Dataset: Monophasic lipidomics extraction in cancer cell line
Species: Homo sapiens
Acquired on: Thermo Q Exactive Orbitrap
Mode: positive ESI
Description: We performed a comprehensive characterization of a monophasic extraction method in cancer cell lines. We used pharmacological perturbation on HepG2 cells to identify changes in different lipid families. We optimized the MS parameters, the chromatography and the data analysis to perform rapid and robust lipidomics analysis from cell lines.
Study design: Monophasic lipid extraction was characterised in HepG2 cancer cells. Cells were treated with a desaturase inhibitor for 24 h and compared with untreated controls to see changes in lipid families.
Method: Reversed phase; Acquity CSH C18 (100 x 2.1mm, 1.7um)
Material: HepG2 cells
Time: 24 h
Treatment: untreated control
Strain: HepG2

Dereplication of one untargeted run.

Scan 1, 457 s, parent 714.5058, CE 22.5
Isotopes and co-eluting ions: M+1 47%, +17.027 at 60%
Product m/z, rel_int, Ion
81.070, 4, 
95.086, 5, C7H11+
184.073, 5, 
311.258, 7, C19H35O3+
339.289, 6, C21H39O3+
573.488, 100, C37H65O4+
Assignment: phosphatidylethanolamine; PE 34:3; C39H72NO8P; [M+H]+.

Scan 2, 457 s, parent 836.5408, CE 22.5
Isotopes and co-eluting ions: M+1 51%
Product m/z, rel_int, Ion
67.055, 4, 
81.070, 4, C6H9+
93.070, 3, 
95.085, 4, C7H11+
131.085, 4, 
184.073, 87, 
185.077, 33, 
186.078, 21, 
187.081, 5, 
355.753, 3, 
651.534, 100, 
Assignment: Fragments are those of a phosphatidylserine. Mass fits PS 40:6, C46H78NO10P, as [M+H]+. Only the total of carbons and double bonds is known.

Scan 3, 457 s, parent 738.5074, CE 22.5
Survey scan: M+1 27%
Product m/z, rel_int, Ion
57.070, 4, 
74.920, 4, 
95.086, 6, C7H11+
131.086, 5, C10H11+
190.142, 5, 
313.273, 34, C19H37O3+
443.798, 6, 
448.975, 6, 
506.555, 5, 
597.489, 100, C39H65O4+
620.479, 6, C37H67NO4P+
623.504, 26, C37H70NO4P+•
727.484, 7, 
Assignment: Level 3: PE 36:5 | C41H72NO8P | [M+H]+.

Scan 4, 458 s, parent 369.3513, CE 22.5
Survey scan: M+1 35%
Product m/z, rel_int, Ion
57.070, 1, C4H9+
71.086, 3, C5H11+
81.070, 9, C6H9+
83.085, 3, C6H11+
95.085, 7, C7H11+
97.101, 4, C7H13+
107.086, 3, C8H11+
109.101, 8, C8H13+
111.117, 4, C8H15+
121.101, 4, C9H13+
123.117, 5, C9H15+
125.132, 1, C9H17+
133.101, 1, C10H13+
135.117, 13, C10H15+
137.132, 1, C10H17+
147.117, 15, C11H15+
149.133, 7, C11H17+
151.148, 1, C11H19+
161.133, 21, C12H17+
163.148, 5, C12H19+
175.148, 12, C13H19+
189.164, 6, C14H21+
201.163, 2, C15H21+
203.180, 5, C15H23+
215.179, 7, C16H23+
217.194, 3, C16H25+
219.210, 3, C16H27+
229.195, 2, C17H25+
233.226, 5, C17H29+
243.211, 6, C18H27+
247.242, 2, C18H31+
257.226, 4, C19H29+
259.243, 5, C19H31+
273.258, 3, C20H33+
287.273, 3, C21H35+
369.351, 100, precursor
Assignment: The ion is C27H45+. Likely class: Steroids and steroid derivatives. (p = 1.00)

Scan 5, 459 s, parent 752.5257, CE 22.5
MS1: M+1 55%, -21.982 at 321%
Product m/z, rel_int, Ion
184.074, 33, C5H15NO4P+
185.078, 3, 
194.973, 4, 
325.274, 15, C20H37O3+
337.273, 5, C21H37O3+
587.441, 4, 
611.504, 100, C40H67O4+
705.392, 4, 
749.706, 4, 
Assignment: The ion is C42H75NO8P+. Likely class: Glycerophospholipids. (p = 1.00)

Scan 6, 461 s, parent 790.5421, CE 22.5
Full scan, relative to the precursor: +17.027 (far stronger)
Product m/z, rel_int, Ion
95.086, 5, C7H11+
133.101, 3, 
159.910, 3, 
184.074, 61, C5H15NO4P+
363.290, 22, C23H39O3+
365.306, 4, C23H41O3+
386.965, 4, 
498.351, 4, 
534.242, 5, 
557.365, 4, 
649.519, 100, C43H69O4+
744.489, 5, 
Assignment: The ion is C45H77NO8P+. Likely class: Glycerophospholipids. (p = 0.99)

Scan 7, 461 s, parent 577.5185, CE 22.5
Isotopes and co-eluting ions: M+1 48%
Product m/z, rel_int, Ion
55.055, 1, C4H7+
57.070, 6, C4H9+
67.055, 3, C5H7+
69.070, 6, C5H9+
71.086, 9, C5H11+
81.070, 9, C6H9+
83.086, 11, C6H11+
85.101, 5, C6H13+
95.086, 13, C7H11+
97.101, 7, C7H13+
109.101, 11, C8H13+
111.117, 5, C8H15+
121.102, 1, C9H13+
123.117, 5, C9H15+
135.117, 2, C10H15+
137.132, 1, C10H17+
149.133, 1, C11H17+
239.238, 7, C16H31O+
244.238, 1, 
247.241, 1, C18H31+
265.252, 8, C18H33O+
321.282, 2, 
497.792, 1, 
577.519, 100, precursor
Assignment: The ion is C37H69O4+. Likely class: Glycerolipids. (p = 1.00)

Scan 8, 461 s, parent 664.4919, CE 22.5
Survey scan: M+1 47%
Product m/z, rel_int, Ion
95.086, 5, C7H11+
516.496, 3, 
523.472, 100, C33H63O4+
549.489, 47, 
584.495, 4, 
625.922, 3, 
Assignment: Lipid: PE 30:0 (C35H70NO8P, [M+H]+). Sum composition; the individual chains are not resolved.

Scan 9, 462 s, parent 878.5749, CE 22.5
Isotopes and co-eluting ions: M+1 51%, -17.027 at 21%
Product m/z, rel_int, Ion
177.164, 4, 
313.274, 9, C19H37O3+
341.305, 25, C21H41O3+
601.520, 100, C39H69O4+
Assignment: phosphatidylinositol; PI 36:3; C45H81O13P; [M+NH4]+. Sum composition; the individual chains are not resolved.

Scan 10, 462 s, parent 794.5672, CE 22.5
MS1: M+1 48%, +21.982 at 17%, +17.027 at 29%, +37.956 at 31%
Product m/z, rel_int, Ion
184.073, 100, C5H15NO4P+
794.571, 5, precursor
Assignment: Ion C45H81NO8P+, likely [M+H]+ of C45H80NO8P; structure open. Likely class: Glycerophospholipids. (p = 0.91)

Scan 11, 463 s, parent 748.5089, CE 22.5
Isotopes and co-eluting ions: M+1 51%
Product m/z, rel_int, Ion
102.128, 5, C6H16N+
184.074, 40, 
185.078, 5, 
230.139, 6, C11H20NO4+
259.215, 5, 
270.022, 6, 
313.274, 6, C19H37O3+
313.682, 6, 
363.672, 5, 
383.960, 5, 
388.716, 6, 
527.720, 7, 
563.504, 100, C36H67O4+
Assignment: Level 3: PS 33:1 | C39H74NO10P | [M+H]+. Sum composition; the individual chains are not resolved.

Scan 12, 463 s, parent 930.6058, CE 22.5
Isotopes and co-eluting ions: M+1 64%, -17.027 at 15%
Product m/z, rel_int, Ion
339.289, 9, C21H39O3+
627.537, 18, C41H71O4+
653.550, 100, 
Assignment: PI 40:5, C49H85O13P, [M+NH4]+; phosphatidylinositol by its class-specific fragments. Sum composition; the individual chains are not resolved.
